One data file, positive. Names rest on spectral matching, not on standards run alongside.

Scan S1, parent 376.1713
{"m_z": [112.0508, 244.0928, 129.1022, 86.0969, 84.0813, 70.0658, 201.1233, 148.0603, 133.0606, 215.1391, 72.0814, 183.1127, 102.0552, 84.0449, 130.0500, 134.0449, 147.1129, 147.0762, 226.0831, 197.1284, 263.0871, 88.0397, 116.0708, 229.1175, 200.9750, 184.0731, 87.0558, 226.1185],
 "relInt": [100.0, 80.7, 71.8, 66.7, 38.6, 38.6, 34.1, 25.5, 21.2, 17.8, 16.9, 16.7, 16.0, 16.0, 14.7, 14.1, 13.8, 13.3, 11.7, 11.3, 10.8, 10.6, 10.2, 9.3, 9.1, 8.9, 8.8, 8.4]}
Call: C15H26N3O8+; most likely C15H25N3O8 as [M+H]+. No structure assigned. Estimated probability 0.97. RT = 88 s.
Peaks: 244.0928: C9H14N3O5+; 226.1185: C10H16N3O3+; 226.0831: C9H12N3O4+; 215.1391: C10H19N2O3+; 201.1233: C9H17N2O3+; 197.1284: C10H17N2O2+; 184.0731: C7H10N3O3+; 183.1127: C9H15N2O2+; 148.0603: C5H10NO4+; 147.1129: C6H15N2O2+; 147.0762: C5H11N2O3+; 134.0449: C4H8NO4+; 133.0606: C4H9N2O3+; 130.0500: C5H8NO3+; 129.1022: C6H13N2O+; 116.0708: C5H10NO2+; 112.0508: C4H6N3O+; 102.0552: C4H8NO2+; 88.0397: C3H6NO2+; 87.0558: C3H7N2O+; 86.0969: C5H12N+; 84.0813: C5H10N+; 84.0449: C4H6NO+; 72.0814: C4H10N+; 70.0658: C4H8N+

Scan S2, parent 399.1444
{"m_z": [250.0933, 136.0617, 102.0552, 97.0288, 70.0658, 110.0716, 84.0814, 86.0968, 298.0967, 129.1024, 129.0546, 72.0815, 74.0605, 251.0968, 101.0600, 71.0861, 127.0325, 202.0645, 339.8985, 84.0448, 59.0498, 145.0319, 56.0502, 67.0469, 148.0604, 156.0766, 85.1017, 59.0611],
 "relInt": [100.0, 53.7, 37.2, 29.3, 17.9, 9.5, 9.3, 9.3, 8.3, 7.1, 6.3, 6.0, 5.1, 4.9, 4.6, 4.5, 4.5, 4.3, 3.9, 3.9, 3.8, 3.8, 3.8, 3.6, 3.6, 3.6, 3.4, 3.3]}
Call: C15H22N6O5S, [M+H]+: S-adenosyl-L-methionine or an isomer (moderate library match). C[S+](CCC(N)C(=O)[O-])CC1OC(n2cnc3c(N)ncnc32)C(O)C1O. RT = 97 s.
Peaks: 298.0967: C11H16N5O3S+; 250.0933: C10H12N5O3+; 145.0319: C6H9O2S+; 102.0552: C4H8NO2+; 97.0288: C5H5O2+; 74.0605: C3H8NO+; 71.0861: C5H11+; 56.0502: C3H6N+

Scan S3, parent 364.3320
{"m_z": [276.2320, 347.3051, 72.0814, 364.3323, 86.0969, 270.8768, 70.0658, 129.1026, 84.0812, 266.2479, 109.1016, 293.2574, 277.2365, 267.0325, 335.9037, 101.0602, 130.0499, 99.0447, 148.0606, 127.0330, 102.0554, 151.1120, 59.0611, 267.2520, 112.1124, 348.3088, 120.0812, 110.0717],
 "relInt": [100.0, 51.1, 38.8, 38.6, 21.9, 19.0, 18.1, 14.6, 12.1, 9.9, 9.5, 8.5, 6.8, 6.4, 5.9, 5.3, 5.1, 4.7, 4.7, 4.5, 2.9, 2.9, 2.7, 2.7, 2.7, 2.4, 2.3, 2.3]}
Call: C22H42N3O+; most likely C22H41N3O as [M+H]+. No structure assigned. Estimated probability 0.97. RT = 121 s.
Peaks: 364.3323: C22H42N3O+ precursor; 276.2320: C18H30NO+ loss of C4H12N2; 266.2479: C17H32NO+ loss of C5H10N2; 129.1026: C6H13N2O+; 109.1016: C8H13+; 86.0969: C5H12N+; 84.0812: C5H10N+; 72.0814: C4H10N+; 70.0658: C4H8N+
Possible structures for C22H41N3O [M+H]+ (probability): 0.10 CC(C)=CCCC(C)=CCCC(C)=CC(=O)NCCCNCCCCN (in silico); 0.04 CC(C)=CCCC(C)=CCCC(C)=CC(=O)NCCCCNCCCN (in silico); 0.86 none of these

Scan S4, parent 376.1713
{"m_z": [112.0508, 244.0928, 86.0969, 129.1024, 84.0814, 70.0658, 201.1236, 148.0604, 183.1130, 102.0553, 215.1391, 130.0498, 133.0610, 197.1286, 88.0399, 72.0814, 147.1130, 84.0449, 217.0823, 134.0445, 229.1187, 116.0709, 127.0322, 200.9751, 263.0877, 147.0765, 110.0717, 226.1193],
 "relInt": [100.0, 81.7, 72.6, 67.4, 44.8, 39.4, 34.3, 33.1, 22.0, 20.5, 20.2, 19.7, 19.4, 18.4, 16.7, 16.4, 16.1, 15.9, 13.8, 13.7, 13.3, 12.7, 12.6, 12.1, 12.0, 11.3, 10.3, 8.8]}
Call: C15H26N3O8+; most likely C15H25N3O8 as [M+H]+. No structure assigned. Estimated probability 0.98. RT = 109 s.
Peaks: 263.0877: C9H15N2O7+; 244.0928: C9H14N3O5+; 229.1187: C10H17N2O4+; 226.1193: C10H16N3O3+; 217.0823: C8H13N2O5+; 215.1391: C10H19N2O3+; 201.1236: C9H17N2O3+; 197.1286: C10H17N2O2+; 183.1130: C9H15N2O2+; 148.0604: C5H10NO4+; 147.1130: C6H15N2O2+; 147.0765: C5H11N2O3+; 134.0445: C4H8NO4+; 133.0610: C4H9N2O3+; 130.0498: C5H8NO3+; 129.1024: C6H13N2O+; 116.0709: C5H10NO2+; 112.0508: C4H6N3O+; 110.0717: C5H8N3+; 102.0553: C4H8NO2+; 88.0399: C3H6NO2+; 86.0969: C5H12N+; 84.0814: C5H10N+; 84.0449: C4H6NO+; 72.0814: C4H10N+; 70.0658: C4H8N+

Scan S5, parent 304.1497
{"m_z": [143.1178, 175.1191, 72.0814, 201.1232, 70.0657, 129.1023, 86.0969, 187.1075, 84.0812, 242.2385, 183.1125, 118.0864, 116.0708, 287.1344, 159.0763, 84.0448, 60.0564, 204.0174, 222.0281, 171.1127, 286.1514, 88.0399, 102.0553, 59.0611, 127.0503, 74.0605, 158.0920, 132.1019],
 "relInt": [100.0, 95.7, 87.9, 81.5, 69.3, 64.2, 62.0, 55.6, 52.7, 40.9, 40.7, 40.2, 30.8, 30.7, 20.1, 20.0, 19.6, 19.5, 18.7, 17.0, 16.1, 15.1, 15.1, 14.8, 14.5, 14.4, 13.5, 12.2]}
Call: C12H22N3O6+; most likely C12H21N3O6 as [M+H]+. No structure assigned. Estimated probability 1.00. RT = 61 s.
Peaks: 201.1232: C9H17N2O3+; 187.1075: C8H15N2O3+; 183.1125: C9H15N2O2+; 171.1127: C8H15N2O2+; 159.0763: C6H11N2O3+; 158.0920: C6H12N3O2+; 143.1178: C7H15N2O+; 132.1019: C6H14NO2+; 129.1023: C6H13N2O+; 127.0503: C5H7N2O2+; 118.0864: C5H12NO2+; 116.0708: C5H10NO2+; 102.0553: C4H8NO2+; 88.0399: C3H6NO2+; 86.0969: C5H12N+; 84.0812: C5H10N+; 84.0448: C4H6NO+; 74.0605: C3H8NO+; 72.0814: C4H10N+; 70.0657: C4H8N+; 59.0611: C2H7N2+

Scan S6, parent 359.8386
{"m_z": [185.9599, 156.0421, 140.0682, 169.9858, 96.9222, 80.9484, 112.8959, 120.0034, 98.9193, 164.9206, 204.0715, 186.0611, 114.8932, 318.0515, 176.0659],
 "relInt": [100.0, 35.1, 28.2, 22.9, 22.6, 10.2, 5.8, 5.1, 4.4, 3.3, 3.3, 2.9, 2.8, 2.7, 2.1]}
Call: Not annotated. RT = 38 s

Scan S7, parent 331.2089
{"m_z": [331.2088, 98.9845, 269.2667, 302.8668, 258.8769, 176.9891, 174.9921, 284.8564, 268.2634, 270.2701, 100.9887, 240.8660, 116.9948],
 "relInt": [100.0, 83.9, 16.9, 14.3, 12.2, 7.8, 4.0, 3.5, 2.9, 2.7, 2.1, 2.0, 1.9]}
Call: C15H32NaO6+; most likely C15H32O6 as [M+Na]+. No structure assigned. Likely class: Organooxygen compounds. This ion alone may not settle the call. Estimated probability 0.93. RT = 32 s

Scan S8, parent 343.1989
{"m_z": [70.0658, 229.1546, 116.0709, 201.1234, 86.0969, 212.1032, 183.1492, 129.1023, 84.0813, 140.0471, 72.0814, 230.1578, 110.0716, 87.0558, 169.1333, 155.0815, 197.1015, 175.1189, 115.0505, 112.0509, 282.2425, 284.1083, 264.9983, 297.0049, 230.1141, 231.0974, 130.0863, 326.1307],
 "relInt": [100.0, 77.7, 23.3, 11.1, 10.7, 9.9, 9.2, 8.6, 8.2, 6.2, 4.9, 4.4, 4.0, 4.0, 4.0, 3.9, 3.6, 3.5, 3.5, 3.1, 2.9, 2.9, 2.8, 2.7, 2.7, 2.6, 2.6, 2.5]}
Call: C15H27N4O5+; most likely C15H26N4O5 as [M+H]+. No structure assigned. Estimated probability 0.97. RT = 53 s.
Peaks: 229.1546: C11H21N2O3+; 212.1032: C9H14N3O3+; 201.1234: C9H17N2O3+; 183.1492: C10H19N2O+; 169.1333: C9H17N2O+; 129.1023: C6H13N2O+; 116.0709: C5H10NO2+; 110.0716: C5H8N3+; 87.0558: C3H7N2O+; 86.0969: C5H12N+; 84.0813: C5H10N+; 72.0814: C4H10N+; 70.0658: C4H8N+

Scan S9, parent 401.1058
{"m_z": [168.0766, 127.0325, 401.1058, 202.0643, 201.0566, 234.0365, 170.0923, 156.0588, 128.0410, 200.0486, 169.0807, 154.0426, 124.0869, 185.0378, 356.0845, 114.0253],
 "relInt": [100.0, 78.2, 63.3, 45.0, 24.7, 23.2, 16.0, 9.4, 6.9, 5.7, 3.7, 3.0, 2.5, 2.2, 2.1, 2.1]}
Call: C14H21N6O4S2+; most likely C14H20N6O4S2 as [M+H]+. No structure assigned. Likely class: Carboxylic acids and derivatives. Estimated probability 0.95. RT = 102 s.
Peaks: 401.1058: C14H21N6O4S2+ precursor; 234.0365: C7H12N3O2S2+; 202.0643: C7H12N3O2S+; 200.0486: C7H10N3O2S+; 170.0923: C7H12N3O2+; 168.0766: C7H10N3O2+; 156.0588: C6H10N3S+; 127.0325: C5H7N2S+
Possible structures for C14H20N6O4S2 [M+H]+ (probability): 0.44 ovothiol A disulfide, Cn1cnc(SSc2ncn(C)c2CC(N)C(=O)O)c1CC(N)C(=O)O; 0.14 Cn1cnc(CC(N)C(=O)O)c1SSc1c(CC(N)C(=O)O)ncn1C; 0.42 none of these

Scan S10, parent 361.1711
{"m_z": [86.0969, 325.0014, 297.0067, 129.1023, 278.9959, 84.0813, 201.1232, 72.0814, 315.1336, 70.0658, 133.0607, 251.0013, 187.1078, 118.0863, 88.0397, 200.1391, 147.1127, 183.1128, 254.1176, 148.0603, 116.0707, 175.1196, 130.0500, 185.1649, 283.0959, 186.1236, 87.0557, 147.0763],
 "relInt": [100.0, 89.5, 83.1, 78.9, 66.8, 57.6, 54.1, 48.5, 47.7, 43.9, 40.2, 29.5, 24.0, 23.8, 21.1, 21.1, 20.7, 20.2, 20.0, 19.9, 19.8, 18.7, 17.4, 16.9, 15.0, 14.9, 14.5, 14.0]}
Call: C14H25N4O7+; most likely C14H24N4O7 as [M+H]+. No structure assigned. Estimated probability 0.98. RT = 63 s.
Peaks: 201.1232: C9H17N2O3+; 200.1391: C9H18N3O2+; 187.1078: C8H15N2O3+; 186.1236: C8H16N3O2+; 185.1649: C10H21N2O+; 183.1128: C9H15N2O2+; 175.1196: C6H15N4O2+; 148.0603: C5H10NO4+; 147.1127: C6H15N2O2+; 147.0763: C5H11N2O3+; 133.0607: C4H9N2O3+; 130.0500: C5H8NO3+; 129.1023: C6H13N2O+; 118.0863: C5H12NO2+; 116.0707: C5H10NO2+; 88.0397: C3H6NO2+; 87.0557: C3H7N2O+; 86.0969: C5H12N+; 84.0813: C5H10N+; 72.0814: C4H10N+; 70.0658: C4H8N+

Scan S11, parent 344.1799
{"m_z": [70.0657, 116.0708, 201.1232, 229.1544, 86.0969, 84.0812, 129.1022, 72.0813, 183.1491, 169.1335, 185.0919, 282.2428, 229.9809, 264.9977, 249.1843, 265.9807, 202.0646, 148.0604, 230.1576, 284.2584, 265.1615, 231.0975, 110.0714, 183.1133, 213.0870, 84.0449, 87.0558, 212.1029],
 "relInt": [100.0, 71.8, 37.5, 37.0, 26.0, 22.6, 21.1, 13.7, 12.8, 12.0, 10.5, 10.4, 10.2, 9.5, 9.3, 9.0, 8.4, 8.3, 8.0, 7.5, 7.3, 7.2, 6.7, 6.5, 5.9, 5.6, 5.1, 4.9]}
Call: C15H26N3O6+; most likely C15H25N3O6 as [M+H]+. No structure assigned. Estimated probability 0.92. RT = 61 s.
Peaks: 231.0975: C9H15N2O5+; 229.1544: C11H21N2O3+; 213.0870: C9H13N2O4+; 212.1029: C9H14N3O3+; 201.1232: C9H17N2O3+; 185.0919: C8H13N2O3+; 183.1491: C10H19N2O+; 183.1133: C9H15N2O2+; 169.1335: C9H17N2O+; 148.0604: C5H10NO4+; 129.1022: C6H13N2O+; 116.0708: C5H10NO2+; 110.0714: C5H8N3+; 87.0558: C3H7N2O+; 86.0969: C5H12N+; 84.0812: C5H10N+; 84.0449: C4H6NO+; 72.0813: C4H10N+; 70.0657: C4H8N+

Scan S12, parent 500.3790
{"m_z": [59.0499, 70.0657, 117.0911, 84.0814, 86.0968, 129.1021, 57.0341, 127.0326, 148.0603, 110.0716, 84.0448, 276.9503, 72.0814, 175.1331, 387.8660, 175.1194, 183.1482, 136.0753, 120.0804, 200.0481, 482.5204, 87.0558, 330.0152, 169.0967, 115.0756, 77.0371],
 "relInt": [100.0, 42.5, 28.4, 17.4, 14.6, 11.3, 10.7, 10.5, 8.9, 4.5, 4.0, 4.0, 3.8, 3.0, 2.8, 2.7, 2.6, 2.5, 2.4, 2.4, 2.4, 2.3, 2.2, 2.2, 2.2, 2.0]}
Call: Ion formula C24H54NO9+; adduct and structure open. Estimated probability 0.95. RT = 105 s.
Peaks: 117.0911: C6H13O2+; 59.0499: C3H7O+; 57.0341: C3H5O+

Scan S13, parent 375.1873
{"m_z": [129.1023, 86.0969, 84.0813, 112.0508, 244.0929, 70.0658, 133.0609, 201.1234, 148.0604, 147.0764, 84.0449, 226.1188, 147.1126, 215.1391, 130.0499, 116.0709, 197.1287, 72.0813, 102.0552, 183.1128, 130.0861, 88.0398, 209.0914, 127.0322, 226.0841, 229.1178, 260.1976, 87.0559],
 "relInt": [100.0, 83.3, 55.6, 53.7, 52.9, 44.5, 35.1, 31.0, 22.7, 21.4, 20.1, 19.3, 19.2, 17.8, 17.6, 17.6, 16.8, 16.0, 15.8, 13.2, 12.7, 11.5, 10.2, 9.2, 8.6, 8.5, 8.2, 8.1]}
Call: C15H27N4O7+; most likely C15H26N4O7 as [M+H]+. No structure assigned. Likely class: Polypeptides. Estimated probability 0.95. RT = 82 s.
Peaks: 260.1976: C12H26N3O3+; 244.0929: C9H14N3O5+; 226.1188: C10H16N3O3+; 215.1391: C10H19N2O3+; 201.1234: C9H17N2O3+; 197.1287: C10H17N2O2+; 183.1128: C9H15N2O2+; 148.0604: C5H10NO4+; 147.1126: C6H15N2O2+; 147.0764: C5H11N2O3+; 133.0609: C4H9N2O3+; 130.0861: C6H12NO2+; 130.0499: C5H8NO3+; 129.1023: C6H13N2O+; 116.0709: C5H10NO2+; 112.0508: C4H6N3O+; 102.0552: C4H8NO2+; 88.0398: C3H6NO2+; 87.0559: C3H7N2O+; 86.0969: C5H12N+; 84.0813: C5H10N+; 84.0449: C4H6NO+; 72.0813: C4H10N+; 70.0658: C4H8N+

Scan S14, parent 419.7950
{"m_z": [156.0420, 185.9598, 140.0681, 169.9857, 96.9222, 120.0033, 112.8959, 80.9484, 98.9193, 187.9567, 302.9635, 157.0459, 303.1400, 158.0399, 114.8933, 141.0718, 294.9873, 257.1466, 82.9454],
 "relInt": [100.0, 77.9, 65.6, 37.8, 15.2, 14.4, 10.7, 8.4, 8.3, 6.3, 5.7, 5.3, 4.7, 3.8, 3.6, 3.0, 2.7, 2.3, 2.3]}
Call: No annotation. RT = 38 s

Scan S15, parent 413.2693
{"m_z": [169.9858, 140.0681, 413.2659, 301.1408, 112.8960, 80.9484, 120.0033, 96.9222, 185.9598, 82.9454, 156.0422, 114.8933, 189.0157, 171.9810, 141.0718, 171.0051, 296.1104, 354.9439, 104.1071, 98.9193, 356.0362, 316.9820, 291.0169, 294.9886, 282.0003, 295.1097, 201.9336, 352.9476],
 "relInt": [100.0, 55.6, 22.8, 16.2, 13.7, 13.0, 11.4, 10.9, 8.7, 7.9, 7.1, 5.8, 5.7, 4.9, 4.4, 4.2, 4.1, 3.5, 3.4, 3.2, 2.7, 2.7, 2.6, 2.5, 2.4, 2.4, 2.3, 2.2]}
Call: Unassigned. RT = 36 s

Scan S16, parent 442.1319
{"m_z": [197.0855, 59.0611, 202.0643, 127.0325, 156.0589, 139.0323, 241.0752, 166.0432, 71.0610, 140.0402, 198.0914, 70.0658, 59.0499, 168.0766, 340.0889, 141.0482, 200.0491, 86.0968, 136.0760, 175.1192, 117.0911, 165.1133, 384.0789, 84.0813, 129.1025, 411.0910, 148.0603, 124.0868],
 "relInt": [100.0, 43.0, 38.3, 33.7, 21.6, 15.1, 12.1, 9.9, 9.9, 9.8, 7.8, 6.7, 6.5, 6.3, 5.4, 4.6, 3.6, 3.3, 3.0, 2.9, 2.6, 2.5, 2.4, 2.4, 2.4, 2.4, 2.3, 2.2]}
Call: Ion formula C16H24N7O4S2+; adduct and structure open. This ion alone may not settle the call. Estimated probability 0.91. RT = 63 s.
Peaks: 241.0752: C9H13N4O2S+; 202.0643: C7H12N3O2S+; 168.0766: C7H10N3O2+; 166.0432: C7H8N3S+; 156.0589: C6H10N3S+; 141.0482: C6H9N2S+; 139.0323: C6H7N2S+; 127.0325: C5H7N2S+; 71.0610: C3H7N2+; 70.0658: C4H8N+; 59.0611: C2H7N2+; 59.0499: C3H7O+

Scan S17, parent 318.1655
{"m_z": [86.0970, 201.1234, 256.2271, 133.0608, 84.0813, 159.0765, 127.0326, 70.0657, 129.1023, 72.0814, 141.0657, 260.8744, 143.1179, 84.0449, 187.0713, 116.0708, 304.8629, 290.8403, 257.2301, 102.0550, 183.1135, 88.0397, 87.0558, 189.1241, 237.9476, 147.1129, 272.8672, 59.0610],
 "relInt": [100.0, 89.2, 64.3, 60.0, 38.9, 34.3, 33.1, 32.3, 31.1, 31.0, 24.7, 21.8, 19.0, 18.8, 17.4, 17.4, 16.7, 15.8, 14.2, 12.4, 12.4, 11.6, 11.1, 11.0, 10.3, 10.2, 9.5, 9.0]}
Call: C13H24N3O6+; most likely C13H23N3O6 as [M+H]+. No structure assigned. Estimated probability 0.99. RT = 110 s.
Peaks: 201.1234: C9H17N2O3+; 189.1241: C8H17N2O3+; 187.0713: C7H11N2O4+; 183.1135: C9H15N2O2+; 159.0765: C6H11N2O3+; 147.1129: C6H15N2O2+; 143.1179: C7H15N2O+; 141.0657: C6H9N2O2+; 133.0608: C4H9N2O3+; 129.1023: C6H13N2O+; 116.0708: C5H10NO2+; 102.0550: C4H8NO2+; 88.0397: C3H6NO2+; 87.0558: C3H7N2O+; 86.0970: C5H12N+; 84.0813: C5H10N+; 84.0449: C4H6NO+; 72.0814: C4H10N+; 70.0657: C4H8N+; 59.0610: C2H7N2+

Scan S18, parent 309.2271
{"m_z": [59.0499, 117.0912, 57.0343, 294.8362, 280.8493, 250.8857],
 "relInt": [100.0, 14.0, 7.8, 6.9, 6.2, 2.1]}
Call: C15H33O6+; most likely C15H32O6 as [M+H]+. No structure assigned. Likely class: Organooxygen compounds. Estimated probability 0.99. RT = 29 s.
Peaks: 117.0912: C6H13O2+; 59.0499: C3H7O+; 57.0343: C3H5O+
Possible structures for C15H32O6 [M+H]+ (probability): 0.28 PPG (5), CC(O)COC(C)COC(C)COC(C)COC(C)CO; 0.08 CC(O)COCC(C)OC(C)COCC(C)OC(C)CO; 0.04 CC(O)COC(C)COCC(C)OCC(C)OCC(C)O; 0.03 OCCCOCCCOCCCOCCCOCCCO; 0.57 none of these

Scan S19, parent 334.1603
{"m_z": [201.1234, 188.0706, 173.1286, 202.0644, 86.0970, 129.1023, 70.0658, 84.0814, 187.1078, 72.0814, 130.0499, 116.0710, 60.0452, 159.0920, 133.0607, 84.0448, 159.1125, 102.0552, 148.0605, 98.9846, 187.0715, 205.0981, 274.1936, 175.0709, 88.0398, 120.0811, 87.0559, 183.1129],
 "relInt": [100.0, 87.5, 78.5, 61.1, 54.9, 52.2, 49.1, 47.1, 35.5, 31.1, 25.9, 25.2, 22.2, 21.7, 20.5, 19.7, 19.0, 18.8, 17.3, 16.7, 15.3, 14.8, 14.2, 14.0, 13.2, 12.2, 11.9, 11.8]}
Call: C13H24N3O7+; most likely C13H23N3O7 as [M+H]+. No structure assigned. Likely class: Polypeptides. Estimated probability 0.99. RT = 103 s.
Peaks: 205.0981: C11H13N2O2+; 201.1234: C9H17N2O3+; 188.0706: C11H10NO2+; 187.1078: C8H15N2O3+; 187.0715: C7H11N2O4+; 183.1129: C9H15N2O2+; 175.0709: C6H11N2O4+; 173.1286: C8H17N2O2+; 159.1125: C7H15N2O2+; 159.0920: C10H11N2+; 148.0605: C5H10NO4+; 133.0607: C4H9N2O3+; 130.0499: C5H8NO3+; 129.1023: C6H13N2O+; 120.0811: C8H10N+; 116.0710: C5H10NO2+; 102.0552: C4H8NO2+; 88.0398: C3H6NO2+; 87.0559: C3H7N2O+; 86.0970: C5H12N+; 84.0814: C5H10N+; 84.0448: C4H6NO+; 72.0814: C4H10N+; 70.0658: C4H8N+; 60.0452: C2H6NO+

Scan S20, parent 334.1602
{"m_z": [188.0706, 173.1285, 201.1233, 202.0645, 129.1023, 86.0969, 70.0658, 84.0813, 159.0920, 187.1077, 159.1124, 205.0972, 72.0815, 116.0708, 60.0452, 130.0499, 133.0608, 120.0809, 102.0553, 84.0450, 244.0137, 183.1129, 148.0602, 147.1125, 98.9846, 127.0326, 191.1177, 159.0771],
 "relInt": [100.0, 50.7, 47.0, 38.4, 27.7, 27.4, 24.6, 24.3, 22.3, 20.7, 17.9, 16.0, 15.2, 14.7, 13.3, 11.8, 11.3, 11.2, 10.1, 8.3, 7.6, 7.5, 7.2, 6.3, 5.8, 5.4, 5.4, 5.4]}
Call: C13H24N3O7+; most likely C13H23N3O7 as [M+H]+. No structure assigned. Likely class: Polypeptides. Estimated probability 0.98. RT = 74 s.
Peaks: 205.0972: C11H13N2O2+; 201.1233: C9H17N2O3+; 191.1177: C11H15N2O+; 188.0706: C11H10NO2+; 187.1077: C8H15N2O3+; 183.1129: C9H15N2O2+; 173.1285: C8H17N2O2+; 159.1124: C7H15N2O2+; 159.0920: C10H11N2+; 159.0771: C6H11N2O3+; 148.0602: C5H10NO4+; 147.1125: C6H15N2O2+; 133.0608: C4H9N2O3+; 130.0499: C5H8NO3+; 129.1023: C6H13N2O+; 120.0809: C8H10N+; 116.0708: C5H10NO2+; 102.0553: C4H8NO2+; 86.0969: C5H12N+; 84.0813: C5H10N+; 84.0450: C4H6NO+; 72.0815: C4H10N+; 70.0658: C4H8N+; 60.0452: C2H6NO+

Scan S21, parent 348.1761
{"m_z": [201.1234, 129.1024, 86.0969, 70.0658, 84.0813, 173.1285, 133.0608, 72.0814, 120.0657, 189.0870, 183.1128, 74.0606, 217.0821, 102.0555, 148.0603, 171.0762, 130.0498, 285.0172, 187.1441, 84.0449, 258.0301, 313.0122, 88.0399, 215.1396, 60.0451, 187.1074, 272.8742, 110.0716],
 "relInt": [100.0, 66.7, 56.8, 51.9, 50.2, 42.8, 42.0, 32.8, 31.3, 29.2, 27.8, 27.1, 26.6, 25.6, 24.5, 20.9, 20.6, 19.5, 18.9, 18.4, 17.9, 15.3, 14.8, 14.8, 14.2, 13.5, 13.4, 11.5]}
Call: C14H26N3O7+; most likely C14H25N3O7 as [M+H]+. No structure assigned. Likely class: Polypeptides. Estimated probability 1.00. RT = 82 s.
Peaks: 217.0821: C8H13N2O5+; 215.1396: C10H19N2O3+; 201.1234: C9H17N2O3+; 189.0870: C7H13N2O4+; 187.1441: C9H19N2O2+; 187.1074: C8H15N2O3+; 183.1128: C9H15N2O2+; 173.1285: C8H17N2O2+; 171.0762: C7H11N2O3+; 148.0603: C5H10NO4+; 133.0608: C4H9N2O3+; 130.0498: C5H8NO3+; 129.1024: C6H13N2O+; 120.0657: C4H10NO3+; 110.0716: C5H8N3+; 102.0555: C4H8NO2+; 88.0399: C3H6NO2+; 86.0969: C5H12N+; 84.0813: C5H10N+; 84.0449: C4H6NO+; 74.0606: C3H8NO+; 72.0814: C4H10N+; 70.0658: C4H8N+; 60.0451: C2H6NO+

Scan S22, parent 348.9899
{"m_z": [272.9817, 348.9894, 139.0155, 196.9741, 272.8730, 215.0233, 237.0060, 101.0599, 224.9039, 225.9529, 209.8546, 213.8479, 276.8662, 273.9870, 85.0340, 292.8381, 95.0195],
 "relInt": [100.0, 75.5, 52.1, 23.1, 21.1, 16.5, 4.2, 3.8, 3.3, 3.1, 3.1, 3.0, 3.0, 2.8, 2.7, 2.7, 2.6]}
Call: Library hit: Tris(1-chloro-2-propyl)phosphate; C9H18Cl3O4P; [M+Na]+; CC(CCl)OP(=O)(OC(C)CCl)OC(C)CCl. A positional isomer or stereoisomer could give the same spectrum. RT = 26 s

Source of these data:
Organism: Bathymodiolus azoricus
MS platform: Q Exactive
Preparation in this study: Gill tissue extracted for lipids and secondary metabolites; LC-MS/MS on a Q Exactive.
Material: gill tissue
Data set: Bathymodiolus comp
MassIVE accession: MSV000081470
